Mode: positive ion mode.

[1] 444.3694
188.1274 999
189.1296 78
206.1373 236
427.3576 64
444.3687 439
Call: C25H50NO5+; most likely C25H49NO5 as [M+H]+. No structure assigned. Likely class: Fatty Acyls. Elutes at 327 s.
Annotated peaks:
- m/z 188.1274 C9H18NO3+
- m/z 206.1373 C9H20NO4+
- m/z 444.3687 precursor
Possible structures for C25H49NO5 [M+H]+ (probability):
- 21% CCCCCCCCCCCCCCCC(=O)OCCCNC(=O)C(O)C(C)(C)CO (in silico)
- 6% CCCCCCCCCCCCCCCC(=O)OCC(C)(C)C(O)C(=O)NCCCO
- 73% something else

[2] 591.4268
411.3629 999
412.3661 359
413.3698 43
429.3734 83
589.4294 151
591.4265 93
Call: C35H59O7+; most likely C35H58O7 as [M+H]+. No structure assigned. Elutes at 315 s.
Annotated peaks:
- m/z 411.3629 C29H47O+
- m/z 429.3734 C29H49O2+
- m/z 591.4265 precursor
Possible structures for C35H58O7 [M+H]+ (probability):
- 47% CCC(CCC(C)C1CCC2C3C(=O)C=C4CC(OC5OC(CO)C(O)C(O)C5O)CCC4(C)C3CCC12C)C(C)C
- 53% something else

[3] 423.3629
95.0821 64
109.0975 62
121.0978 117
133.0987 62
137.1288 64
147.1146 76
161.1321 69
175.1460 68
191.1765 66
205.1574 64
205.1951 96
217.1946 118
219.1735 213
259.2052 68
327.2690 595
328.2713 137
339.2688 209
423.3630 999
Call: Ion formula probably C30H47O+. Elutes at 359 s.
Annotated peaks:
- m/z 133.0987 C10H13+
- m/z 147.1146 C11H15+
- m/z 161.1321 C12H17+
- m/z 175.1460 C13H19+
- m/z 191.1765 C14H23+
- m/z 205.1574 C14H21O+
- m/z 205.1951 C15H25+
- m/z 217.1946 C16H25+
- m/z 219.1735 C15H23O+
- m/z 259.2052 C18H27O+
- m/z 327.2690 C23H35O+ (C7H12 lost)
- m/z 339.2688 C24H35O+ (C6H12 lost)
- m/z 423.3630 precursor

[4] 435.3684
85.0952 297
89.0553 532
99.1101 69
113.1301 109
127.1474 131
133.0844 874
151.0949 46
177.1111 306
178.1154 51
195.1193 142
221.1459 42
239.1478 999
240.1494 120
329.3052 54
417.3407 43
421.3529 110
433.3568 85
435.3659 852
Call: C24H51O6+; most likely C24H50O6 as [M+H]+. No structure assigned. Likely class: Organooxygen compounds. Elutes at 306 s.
Annotated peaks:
- m/z 113.1301 C8H17+
- m/z 127.1474 C9H19+
- m/z 151.0949 C6H15O4+
- m/z 195.1193 C8H19O5+
- m/z 239.1478 C10H23O6+
- m/z 329.3052 C20H41O3+
- m/z 421.3529 C23H49O6+ (CH2 lost)
- m/z 435.3659 precursor
Possible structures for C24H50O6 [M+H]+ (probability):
- 47% CCCCCCCCCCCCCCOCCOCCOCCOCCOCCO
- 53% something else

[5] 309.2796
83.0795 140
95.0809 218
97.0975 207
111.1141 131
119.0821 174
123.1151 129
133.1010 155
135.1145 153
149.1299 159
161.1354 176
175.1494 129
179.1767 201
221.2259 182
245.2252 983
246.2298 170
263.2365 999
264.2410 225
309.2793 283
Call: C20H37O2+; most likely C20H36O2 as [M+H]+. No structure assigned. Likely class: Fatty Acyls. Elutes at 316 s.
Annotated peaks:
- m/z 123.1151 C9H15+
- m/z 133.1010 C10H13+
- m/z 135.1145 C10H15+
- m/z 149.1299 C11H17+
- m/z 179.1767 C13H23+
- m/z 221.2259 C16H29+ (C4H8O2 lost)
- m/z 245.2252 C18H29+ (C2H8O2 lost)
- m/z 263.2365 C18H31O+ (C2H6O lost)
- m/z 309.2793 precursor

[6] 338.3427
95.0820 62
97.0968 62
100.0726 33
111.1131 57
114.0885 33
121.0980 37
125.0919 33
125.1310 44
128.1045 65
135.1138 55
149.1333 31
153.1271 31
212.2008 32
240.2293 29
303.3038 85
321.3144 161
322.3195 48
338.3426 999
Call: C22H44NO+; most likely C22H43NO as [M+H]+. No structure assigned. Likely class: Fatty Acyls. Elutes at 355 s.
Annotated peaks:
- m/z 125.1310 C9H17+
- m/z 128.1045 C7H14NO+
- m/z 153.1271 C10H17O+
- m/z 212.2008 C13H26NO+
- m/z 240.2293 C15H30NO+ (C7H14 lost)
- m/z 303.3038 C22H39+ (H2O + NH3 lost)
- m/z 321.3144 C22H41O+ (NH3 lost)
- m/z 338.3426 precursor

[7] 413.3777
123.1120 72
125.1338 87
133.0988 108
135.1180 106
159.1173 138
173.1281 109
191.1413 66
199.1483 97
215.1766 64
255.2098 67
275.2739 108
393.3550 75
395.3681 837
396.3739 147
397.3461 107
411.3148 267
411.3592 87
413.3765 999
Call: The ion is C29H49O+. Elutes at 341 s.
Annotated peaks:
- m/z 133.0988 C10H13+
- m/z 159.1173 C12H15+
- m/z 191.1413 C13H19O+
- m/z 199.1483 C15H19+
- m/z 215.1766 C16H23+
- m/z 255.2098 C19H27+
- m/z 275.2739 C20H35+
- m/z 395.3681 C29H47+ (H2O lost)
- m/z 397.3461 C28H45O+ (CH4 lost)
- m/z 413.3765 precursor
Possible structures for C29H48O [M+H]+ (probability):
- 10% 4,4-dimethyl-8,14-cholestadien-3beta-ol, CC(C)CCCC(C)C1CC=C2C3=C(CCC21C)C1(C)CCC(O)C(C)(C)C1CC3
- 3% CC(=CCCC(C)C1CCC2C3=C(CCC21C)C1(C)CCCC(C)(C)C1CC3)CO
- 87% something else

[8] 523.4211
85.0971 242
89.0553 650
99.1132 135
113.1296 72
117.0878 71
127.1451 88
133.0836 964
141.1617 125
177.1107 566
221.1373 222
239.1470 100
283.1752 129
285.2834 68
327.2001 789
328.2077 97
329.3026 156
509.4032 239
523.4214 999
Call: C28H59O8+; most likely C28H58O8 as [M+H]+. No structure assigned. Likely class: Organooxygen compounds. Elutes at 302 s.
Annotated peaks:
- m/z 141.1617 C10H21+
- m/z 239.1470 C10H23O6+
- m/z 283.1752 C12H27O7+
- m/z 327.2001 C14H31O8+
- m/z 329.3026 C20H41O3+
- m/z 509.4032 C27H57O8+ (CH2 lost)
- m/z 523.4214 precursor
Possible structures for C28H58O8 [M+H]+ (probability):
- 45% CCCCCCCCCCCCCCOCCOCCOCCOCCOCCOCCOCCO
- 55% something else

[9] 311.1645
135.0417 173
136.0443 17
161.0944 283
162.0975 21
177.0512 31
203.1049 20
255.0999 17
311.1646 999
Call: Avobenzone, C20H22O3, [M+H]+, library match (level 2). SMILES c1cc(C(=O)CC(=O)c2ccc(OC)cc2)ccc1C(C)(C)C. Belongs to Linear 1,3-diarylpropanoids. Elutes at 311 s.
Annotated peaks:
- m/z 135.0417 C8H7O2+ methylenedioxybenzyl or methoxybenzoyl
- m/z 161.0944 C11H13O+ from *C(=O)c1ccc(C(C)(C)C)cc1
- m/z 203.1049 C13H15O2+ from *C(=O)CC(=O)c1ccc(C(C)(C)C)cc1
- m/z 255.0999 C16H15O3+ from *c1ccc(C(=O)CC(=O)c2ccc(OC)cc2)cc1
- m/z 311.1646 precursor

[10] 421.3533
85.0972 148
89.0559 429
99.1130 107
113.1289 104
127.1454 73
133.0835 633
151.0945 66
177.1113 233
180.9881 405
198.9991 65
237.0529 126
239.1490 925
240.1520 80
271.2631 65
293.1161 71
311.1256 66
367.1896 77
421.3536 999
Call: C23H49O6+; most likely C23H48O6 as [M+H]+. No structure assigned. Likely class: Organooxygen compounds. Elutes at 295 s.
Annotated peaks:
- m/z 151.0945 C6H15O4+
- m/z 239.1490 C10H23O6+
- m/z 271.2631 C17H35O2+
- m/z 421.3536 precursor
Possible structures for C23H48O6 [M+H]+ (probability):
- 26% 2-[2-[2-[2-(2-tridecoxyethoxy)ethoxy]ethoxy]ethoxy]ethanol, CCCCCCCCCCCCCOCCOCCOCCOCCOCCO
- 74% something else

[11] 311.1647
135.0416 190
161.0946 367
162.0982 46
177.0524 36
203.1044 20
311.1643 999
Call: [M+H]+ of Avobenzone (C20H22O3); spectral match. COc1ccc(C(=O)CC(=O)c2ccc(C(C)(C)C)cc2)cc1. Class: Phenylpropanoids and polyketides / Linear 1,3-diarylpropanoids. Elutes at 310 s.
Annotated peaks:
- m/z 135.0416 C8H7O2+ methylenedioxybenzyl or methoxybenzoyl
- m/z 161.0946 C11H13O+ from *C(=O)c1ccc(C(C)(C)C)cc1
- m/z 177.0524 C10H9O3+ from *C(=O)CC(=O)c1ccc(OC)cc1
- m/z 203.1044 C13H15O2+ from *C(=O)CC(=O)c1ccc(C(C)(C)C)cc1
- m/z 311.1643 precursor

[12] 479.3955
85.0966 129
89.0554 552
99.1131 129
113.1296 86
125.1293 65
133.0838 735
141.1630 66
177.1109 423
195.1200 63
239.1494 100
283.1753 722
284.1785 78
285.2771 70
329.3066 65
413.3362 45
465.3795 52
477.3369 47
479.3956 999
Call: C26H55O7+; most likely C26H54O7 as [M+H]+. No structure assigned. Likely class: Organooxygen compounds. Elutes at 304 s.
Annotated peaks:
- m/z 141.1630 C10H21+
- m/z 195.1200 C8H19O5+
- m/z 239.1494 C10H23O6+
- m/z 283.1753 C12H27O7+
- m/z 285.2771 C18H37O2+
- m/z 465.3795 C25H53O7+ (CH2 lost)
- m/z 479.3956 precursor
Possible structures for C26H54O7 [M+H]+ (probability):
- 47% 3,6,9,12,15,18-Hexaoxadotriacontan-1-ol, CCCCCCCCCCCCCCOCCOCCOCCOCCOCCOCCO
- 53% something else

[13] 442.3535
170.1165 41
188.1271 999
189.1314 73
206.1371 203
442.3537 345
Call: C25H48NO5+; most likely C25H47NO5 as [M+H]+. No structure assigned. Likely class: Fatty Acyls. Elutes at 313 s.
Annotated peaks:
- m/z 170.1165 C9H16NO2+
- m/z 188.1271 C9H18NO3+
- m/z 206.1371 C9H20NO4+
- m/z 442.3537 precursor

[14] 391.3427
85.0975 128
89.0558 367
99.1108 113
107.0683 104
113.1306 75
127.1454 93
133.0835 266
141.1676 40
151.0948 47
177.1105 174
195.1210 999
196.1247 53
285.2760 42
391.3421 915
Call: C22H47O5+; most likely C22H46O5 as [M+H]+. No structure assigned. Likely class: Organooxygen compounds. Elutes at 306 s.
Annotated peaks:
- m/z 107.0683 C4H11O3+
- m/z 113.1306 C8H17+
- m/z 151.0948 C6H15O4+
- m/z 195.1210 C8H19O5+
- m/z 285.2760 C18H37O2+
- m/z 391.3421 precursor
Possible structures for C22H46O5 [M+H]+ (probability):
- 48% 2-[2-[2-(2-tetradecoxyethoxy)ethoxy]ethoxy]ethanol, CCCCCCCCCCCCCCOCCOCCOCCOCCO
- 52% something else

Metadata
Sample origin: Homo sapiens
Instrument: maXis
Material: skin
Clinical group: healthy
Data set: DrugMetabolism
